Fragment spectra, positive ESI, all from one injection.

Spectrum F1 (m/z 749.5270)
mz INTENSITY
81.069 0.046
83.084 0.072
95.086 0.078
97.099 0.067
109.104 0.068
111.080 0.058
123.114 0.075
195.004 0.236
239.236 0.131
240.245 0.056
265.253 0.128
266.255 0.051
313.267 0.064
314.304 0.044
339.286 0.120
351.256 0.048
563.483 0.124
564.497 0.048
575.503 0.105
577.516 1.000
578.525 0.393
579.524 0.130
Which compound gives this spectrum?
C40H78O10P+; most likely C40H77O10P as [M+H]+. No structure assigned. Retention time: 8.4 min.
Peak assignments: 575.503 C37H67O4+; 351.256 C21H35O4+; 339.286 C21H39O3+; 265.253 C18H33O+; 239.236 C16H31O+; 195.004 C5H8O6P+; 111.080 C7H11O+; 95.086 C7H11+; 83.084 C6H11+; 81.069 C6H9+

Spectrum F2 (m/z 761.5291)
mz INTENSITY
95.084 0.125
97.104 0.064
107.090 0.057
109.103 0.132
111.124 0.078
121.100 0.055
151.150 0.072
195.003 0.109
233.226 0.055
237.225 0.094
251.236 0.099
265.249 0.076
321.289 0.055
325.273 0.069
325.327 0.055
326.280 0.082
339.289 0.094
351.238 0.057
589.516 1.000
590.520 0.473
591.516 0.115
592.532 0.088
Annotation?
C41H78O10P+; most likely C41H77O10P as [M+H]+. No structure assigned. Retention time: 8.7 min.
Peak assignments: 351.238 C17H35O7+; 339.289 C21H39O3+; 325.273 C20H37O3+; 251.236 C17H31O+; 233.226 C17H29+; 151.150 C11H19+; 121.100 C9H13+; 109.103 C8H13+; 95.084 C7H11+

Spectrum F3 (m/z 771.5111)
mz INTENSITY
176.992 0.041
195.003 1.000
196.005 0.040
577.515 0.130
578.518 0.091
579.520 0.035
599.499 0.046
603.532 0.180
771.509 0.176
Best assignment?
C40H77NaO10P+; most likely C40H77O10P as [M+Na]+. No structure assigned. Retention time: 9.2 min.
Peak assignments: 771.509 precursor; 195.003 C3H9NaO6P+; 176.992 C3H7NaO5P+

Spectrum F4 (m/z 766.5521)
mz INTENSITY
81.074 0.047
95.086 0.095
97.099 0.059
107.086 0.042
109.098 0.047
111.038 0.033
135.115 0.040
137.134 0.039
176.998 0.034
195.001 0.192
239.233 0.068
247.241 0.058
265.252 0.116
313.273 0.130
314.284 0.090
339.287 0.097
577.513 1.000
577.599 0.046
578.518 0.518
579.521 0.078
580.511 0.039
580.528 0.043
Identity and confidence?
Ion formula C40H81NO10P+; adduct and structure open. Likely class: Glycerophospholipids. Retention time: 9.5 min.
Peak assignments: 578.518 C36H68NO4+; 577.599 C39H77O2+; 339.287 C21H39O3+; 314.284 C22H36N+; 313.273 C19H37O3+; 265.252 C18H33O+; 247.241 C18H31+; 135.115 C10H15+; 107.086 C8H11+; 95.086 C7H11+

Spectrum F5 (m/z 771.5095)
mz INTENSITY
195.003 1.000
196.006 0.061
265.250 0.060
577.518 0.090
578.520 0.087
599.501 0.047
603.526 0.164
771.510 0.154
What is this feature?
C40H77NaO10P+; most likely C40H77O10P as [M+Na]+. No structure assigned. Retention time: 9.7 min.
Peak assignments: 771.510 precursor; 195.003 C3H9NaO6P+

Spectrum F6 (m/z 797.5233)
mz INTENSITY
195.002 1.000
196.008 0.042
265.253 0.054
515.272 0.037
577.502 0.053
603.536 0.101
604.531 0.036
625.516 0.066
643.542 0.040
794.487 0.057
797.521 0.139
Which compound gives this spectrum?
Tentative: PG 18:1_18:1 (C42H79O10P, [M+Na]+). Retention time: 11.1 min.
Peak assignments: 195.002 C3H9NaO6P+

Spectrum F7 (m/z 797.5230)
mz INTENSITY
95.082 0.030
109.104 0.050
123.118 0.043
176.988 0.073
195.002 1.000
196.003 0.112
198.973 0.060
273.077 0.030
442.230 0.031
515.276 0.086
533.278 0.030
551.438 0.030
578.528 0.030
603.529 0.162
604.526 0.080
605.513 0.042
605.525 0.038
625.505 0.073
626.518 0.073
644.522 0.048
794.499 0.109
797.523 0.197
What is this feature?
Level 3: C42H79O10P | [M+Na]+ | PG 18:1_18:1 or isomer. Retention time: 12.2 min.
Peak assignments: 797.523 precursor; 195.002 C3H9NaO6P+

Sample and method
Source given for the study: environmental samples
MS platform: maXis
Preparation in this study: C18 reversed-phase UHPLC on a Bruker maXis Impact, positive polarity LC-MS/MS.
Setting: cave
Material: bacterial isolate
Dataset: Cave Bacteria Metabolic Profiling
